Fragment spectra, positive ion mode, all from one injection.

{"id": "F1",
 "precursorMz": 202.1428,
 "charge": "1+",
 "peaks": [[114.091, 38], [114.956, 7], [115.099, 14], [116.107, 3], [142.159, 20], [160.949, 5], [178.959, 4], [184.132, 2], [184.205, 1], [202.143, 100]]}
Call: Ion formula C10H20NO3+; adduct and structure open. (p = 0.94). RT = 0.3 min.
Annotated peaks: 114.091 C6H12NO+ (C4H8O2 lost) | 116.107 C6H14NO+ (C4H6O2 lost) | 184.132 C10H18NO2+ (H2O lost) | 202.143 precursor

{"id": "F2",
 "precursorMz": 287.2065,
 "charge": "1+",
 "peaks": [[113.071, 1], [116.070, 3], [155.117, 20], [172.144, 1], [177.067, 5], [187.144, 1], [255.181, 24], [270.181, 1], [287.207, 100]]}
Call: C13H27N4O3+ fits the precursor and fragments; [M+H]+ of C13H26N4O3. Structure not assigned. RT = 3.6 min.
Annotated peaks: 113.071 C5H9N2O+ | 116.070 C5H10NO2+ | 155.117 C8H15N2O+ | 172.144 C8H18N3O+ | 255.181 C12H23N4O2+ (CH4O lost) | 270.181 C13H24N3O3+ (NH3 lost) | 287.207 precursor

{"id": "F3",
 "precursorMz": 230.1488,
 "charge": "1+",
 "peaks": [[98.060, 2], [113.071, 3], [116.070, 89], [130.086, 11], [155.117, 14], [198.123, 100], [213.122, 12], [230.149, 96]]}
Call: Ion formula C10H20N3O3+; adduct and structure open. (p = 0.98). RT = 3.6 min.
Annotated peaks: 116.070 C5H10NO2+ | 130.086 C6H12NO2+ | 155.117 C8H15N2O+ (C2H5NO2 lost) | 198.123 C9H16N3O2+ (CH4O lost) | 213.122 C10H17N2O3+ (NH3 lost) | 230.149 precursor

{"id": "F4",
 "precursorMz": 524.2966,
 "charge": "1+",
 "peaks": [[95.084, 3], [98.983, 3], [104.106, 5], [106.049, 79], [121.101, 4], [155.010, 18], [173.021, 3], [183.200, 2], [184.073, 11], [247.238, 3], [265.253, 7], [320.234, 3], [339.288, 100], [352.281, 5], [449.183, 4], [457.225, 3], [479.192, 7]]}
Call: [M+H]+ of LPS 18:1, C24H46NO9P. (p = 0.95). RT = 6.5 min.
Annotated peaks: 104.106 C5H14NO+ | 106.049 C3H8NO3+ | 121.101 C9H13+ | 155.010 C3H8O5P+ | 184.073 C5H15NO4P+ | 265.253 C18H33O+ | 339.288 C21H39O3+ | 352.281 C21H38NO3+

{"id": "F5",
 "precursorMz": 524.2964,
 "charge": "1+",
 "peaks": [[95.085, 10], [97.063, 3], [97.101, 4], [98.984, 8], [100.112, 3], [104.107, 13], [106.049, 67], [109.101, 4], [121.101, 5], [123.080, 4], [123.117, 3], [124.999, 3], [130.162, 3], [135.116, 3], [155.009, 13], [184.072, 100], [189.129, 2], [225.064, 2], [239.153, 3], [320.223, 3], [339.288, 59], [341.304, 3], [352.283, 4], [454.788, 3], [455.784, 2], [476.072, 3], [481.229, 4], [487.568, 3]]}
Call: [M+H]+ of LPS 18:1, C24H46NO9P. (p = 0.92). RT = 15.4 min.
Annotated peaks: 95.085 C7H11+ | 97.101 C7H13+ | 98.984 H4O4P+ | 104.107 C5H14NO+ | 106.049 C3H8NO3+ | 109.101 C8H13+ | 121.101 C9H13+ | 123.080 C8H11O+ | 155.009 C3H8O5P+ | 184.072 C5H15NO4P+ | 339.288 C21H39O3+

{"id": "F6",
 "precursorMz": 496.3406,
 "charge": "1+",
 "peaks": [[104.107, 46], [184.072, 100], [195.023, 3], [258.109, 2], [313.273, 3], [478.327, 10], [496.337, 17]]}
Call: Ion formula C24H51NO7P+; adduct and structure open. Likely class: Glycerophospholipids. (p = 0.99). RT = 17.7 min.
Annotated peaks: 104.107 C5H14NO+ | 184.072 C5H15NO4P+ | 478.327 C24H49NO6P+ (H2O lost) | 496.337 precursor

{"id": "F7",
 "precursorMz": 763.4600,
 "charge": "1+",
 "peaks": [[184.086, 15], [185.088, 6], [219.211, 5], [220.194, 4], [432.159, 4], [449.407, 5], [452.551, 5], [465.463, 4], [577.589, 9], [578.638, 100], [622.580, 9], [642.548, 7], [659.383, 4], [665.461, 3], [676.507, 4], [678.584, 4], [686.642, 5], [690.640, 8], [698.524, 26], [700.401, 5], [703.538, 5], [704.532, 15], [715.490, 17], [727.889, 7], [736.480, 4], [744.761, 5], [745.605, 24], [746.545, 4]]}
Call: Unknown. RT = 26.1 min

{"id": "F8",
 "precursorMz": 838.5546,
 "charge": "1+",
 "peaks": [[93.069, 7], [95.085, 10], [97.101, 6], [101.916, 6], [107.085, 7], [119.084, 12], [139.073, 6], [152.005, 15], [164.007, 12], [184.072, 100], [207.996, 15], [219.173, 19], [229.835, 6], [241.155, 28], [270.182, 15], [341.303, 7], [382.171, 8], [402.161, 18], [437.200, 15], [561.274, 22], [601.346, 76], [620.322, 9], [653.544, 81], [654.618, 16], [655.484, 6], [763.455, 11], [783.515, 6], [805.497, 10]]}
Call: phosphatidylserine; PS 40:5; C46H80NO10P; [M+H]+. RT = 34.2 min.
Annotated peaks: 93.069 C7H9+ | 95.085 C7H11+ | 97.101 C7H13+ | 107.085 C8H11+ | 119.084 C9H11+ | 219.173 C15H23O+ | 241.155 C10H26O4P+ | 270.182 C11H29NO4P+ | 341.303 C21H41O3+ | 601.346 C31H54O9P+ | 654.618 C44H80NO2+ | 655.484 C41H68O4P+ | 783.515 C43H76O10P+ (C3H5N lost)

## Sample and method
Species: Mus musculus
Acquired on: LTQ Orbitrap Velos
Study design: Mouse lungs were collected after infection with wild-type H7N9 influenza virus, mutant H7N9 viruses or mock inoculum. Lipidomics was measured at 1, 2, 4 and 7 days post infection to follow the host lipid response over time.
This injection: time: 1 days; material: lung; method: lipidomics LC-MS/MS positive mode, LTQ Orbitrap Velos
Project: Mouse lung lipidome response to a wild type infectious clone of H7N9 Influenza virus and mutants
